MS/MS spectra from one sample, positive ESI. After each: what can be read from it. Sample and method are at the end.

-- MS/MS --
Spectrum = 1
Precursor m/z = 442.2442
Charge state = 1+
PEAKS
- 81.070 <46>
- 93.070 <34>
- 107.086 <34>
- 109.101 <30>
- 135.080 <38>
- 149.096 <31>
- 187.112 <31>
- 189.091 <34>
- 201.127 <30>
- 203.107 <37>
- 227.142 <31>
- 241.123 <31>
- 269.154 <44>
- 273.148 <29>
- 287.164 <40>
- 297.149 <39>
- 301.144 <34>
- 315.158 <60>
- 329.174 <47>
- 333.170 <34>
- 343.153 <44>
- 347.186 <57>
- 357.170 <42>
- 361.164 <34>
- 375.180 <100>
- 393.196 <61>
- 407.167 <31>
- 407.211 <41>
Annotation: Ion C22H36NO8+, likely [M+NH4]+ of C22H32O8; structure open. Estimated probability 0.95. Eluted at 519 s.
Peaks:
  81.070 = C6H9+
  93.070 = C7H9+
  107.086 = C8H11+
  109.101 = C8H13+
  135.080 = C9H11O+
  149.096 = C10H13O+
  187.112 = C13H15O+
  189.091 = C12H13O2+
  201.127 = C14H17O+
  203.107 = C13H15O2+
  227.142 = C16H19O+
  241.123 = C16H17O2+
  297.149 = C19H21O3+
  315.158 = C19H23O4+
  329.174 = C20H25O4+
  333.170 = C19H25O5+
  343.153 = C20H23O5+
  347.186 = C20H27O5+
  357.170 = C21H25O5+
  361.164 = C20H25O6+
  375.180 = C21H27O6+

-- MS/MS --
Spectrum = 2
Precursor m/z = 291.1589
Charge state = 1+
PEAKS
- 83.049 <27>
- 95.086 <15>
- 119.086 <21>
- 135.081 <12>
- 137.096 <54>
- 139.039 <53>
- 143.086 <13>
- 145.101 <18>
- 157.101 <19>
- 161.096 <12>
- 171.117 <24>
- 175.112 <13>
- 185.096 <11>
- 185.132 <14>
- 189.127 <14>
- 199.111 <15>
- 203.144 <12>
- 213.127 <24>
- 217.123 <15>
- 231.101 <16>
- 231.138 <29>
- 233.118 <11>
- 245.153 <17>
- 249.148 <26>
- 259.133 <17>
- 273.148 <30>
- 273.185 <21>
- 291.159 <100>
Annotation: Ion formula C17H23O4+; adduct and structure open. Estimated probability 1.00. Eluted at 517 s.
Peaks:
  83.049 = C5H7O+
  95.086 = C7H11+
  119.086 = C9H11+
  135.081 = C9H11O+
  137.096 = C9H13O+
  139.039 = C7H7O3+
  143.086 = C11H11+
  145.101 = C11H13+
  157.101 = C12H13+
  161.096 = C11H13O+
  171.117 = C13H15+
  175.112 = C12H15O+
  185.096 = C13H13O+
  185.132 = C14H17+
  189.127 = C13H17O+
  199.111 = C14H15O+
  203.144 = C14H19O+
  213.127 = C15H17O+
  217.123 = C14H17O2+
  231.101 = C14H15O3+
  231.138 = C15H19O2+
  233.118 = C14H17O3+
  245.153 = C16H21O2+
  249.148 = C15H21O3+
  259.133 = C16H19O3+
  273.148 = C17H21O3+
  291.159 = C17H23O4+ (precursor)

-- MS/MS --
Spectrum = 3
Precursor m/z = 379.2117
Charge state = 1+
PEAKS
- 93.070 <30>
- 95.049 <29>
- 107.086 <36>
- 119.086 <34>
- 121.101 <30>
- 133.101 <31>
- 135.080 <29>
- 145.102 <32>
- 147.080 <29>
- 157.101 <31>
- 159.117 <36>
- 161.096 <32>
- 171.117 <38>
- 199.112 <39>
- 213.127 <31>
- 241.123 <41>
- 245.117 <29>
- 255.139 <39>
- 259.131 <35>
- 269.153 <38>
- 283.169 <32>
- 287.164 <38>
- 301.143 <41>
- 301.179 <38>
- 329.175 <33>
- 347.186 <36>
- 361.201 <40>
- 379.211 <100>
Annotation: Ion formula C21H31O6+; adduct and structure open. Estimated probability 1.00. Eluted at 518 s.
Peaks:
  93.070 = C7H9+
  95.049 = C6H7O+
  107.086 = C8H11+
  119.086 = C9H11+
  121.101 = C9H13+
  133.101 = C10H13+
  135.080 = C9H11O+
  145.102 = C11H13+
  147.080 = C10H11O+
  157.101 = C12H13+
  159.117 = C12H15+
  161.096 = C11H13O+
  171.117 = C13H15+
  199.112 = C14H15O+
  213.127 = C15H17O+
  245.117 = C15H17O3+
  269.153 = C18H21O2+
  283.169 = C19H23O2+
  287.164 = C18H23O3+
  301.143 = C18H21O4+
  301.179 = C19H25O3+
  329.175 = C20H25O4+
  347.186 = C20H27O5+
  361.201 = C21H29O5+
  379.211 = C21H31O6+ (precursor)

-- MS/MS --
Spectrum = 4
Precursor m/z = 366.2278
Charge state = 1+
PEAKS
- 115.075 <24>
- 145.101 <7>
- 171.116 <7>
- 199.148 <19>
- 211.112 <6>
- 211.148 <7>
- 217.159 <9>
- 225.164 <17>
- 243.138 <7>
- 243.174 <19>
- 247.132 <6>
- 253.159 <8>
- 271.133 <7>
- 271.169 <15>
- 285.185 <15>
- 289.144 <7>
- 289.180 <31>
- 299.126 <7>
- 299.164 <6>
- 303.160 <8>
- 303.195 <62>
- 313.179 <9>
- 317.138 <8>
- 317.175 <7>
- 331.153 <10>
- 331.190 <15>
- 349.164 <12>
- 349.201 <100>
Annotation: Ion C20H32NO5+, likely [M+NH4]+ of C20H28O5; structure open. Estimated probability 0.95. Eluted at 517 s.
Peaks:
  115.075 = C6H11O2+
  145.101 = C11H13+
  171.116 = C13H15+
  199.148 = C15H19+
  217.159 = C15H21O+
  225.164 = C17H21+
  243.174 = C17H23O+
  247.132 = C15H19O3+
  253.159 = C18H21O+
  271.133 = C17H19O3+
  271.169 = C18H23O2+
  285.185 = C19H25O2+
  289.144 = C17H21O4+
  289.180 = C18H25O3+
  299.164 = C19H23O3+
  303.160 = C18H23O4+
  303.195 = C19H27O3+
  313.179 = C20H25O3+
  317.175 = C19H25O4+
  331.190 = C20H27O4+
  349.201 = C20H29O5+

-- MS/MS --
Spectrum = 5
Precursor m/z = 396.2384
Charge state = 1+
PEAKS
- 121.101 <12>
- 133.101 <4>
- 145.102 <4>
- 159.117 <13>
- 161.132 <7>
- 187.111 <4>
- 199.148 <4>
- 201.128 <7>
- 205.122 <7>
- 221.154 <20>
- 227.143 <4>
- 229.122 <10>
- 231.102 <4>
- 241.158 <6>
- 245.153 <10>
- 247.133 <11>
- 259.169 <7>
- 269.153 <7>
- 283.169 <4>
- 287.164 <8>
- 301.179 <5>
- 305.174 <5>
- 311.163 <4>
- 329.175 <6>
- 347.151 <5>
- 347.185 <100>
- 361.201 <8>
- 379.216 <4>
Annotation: Ion C21H34NO6+, likely [M+NH4]+ of C21H30O6; structure open. Estimated probability 0.99. Eluted at 516 s.
Peaks:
  121.101 = C9H13+
  133.101 = C10H13+
  159.117 = C12H15+
  161.132 = C12H17+
  201.128 = C14H17O+
  205.122 = C13H17O2+
  221.154 = C14H21O2+
  245.153 = C16H21O2+
  247.133 = C15H19O3+
  259.169 = C17H23O2+
  269.153 = C18H21O2+
  283.169 = C19H23O2+
  287.164 = C18H23O3+
  301.179 = C19H25O3+
  305.174 = C18H25O4+
  311.163 = C20H23O3+
  329.175 = C20H25O4+
  347.185 = C20H27O5+
  361.201 = C21H29O5+

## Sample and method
Source given for the study: environmental samples
MS platform: Q Exactive
Sample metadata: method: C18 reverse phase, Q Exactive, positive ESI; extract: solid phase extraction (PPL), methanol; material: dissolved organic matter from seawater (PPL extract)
Title: Lab ETNP 2017 and 2018
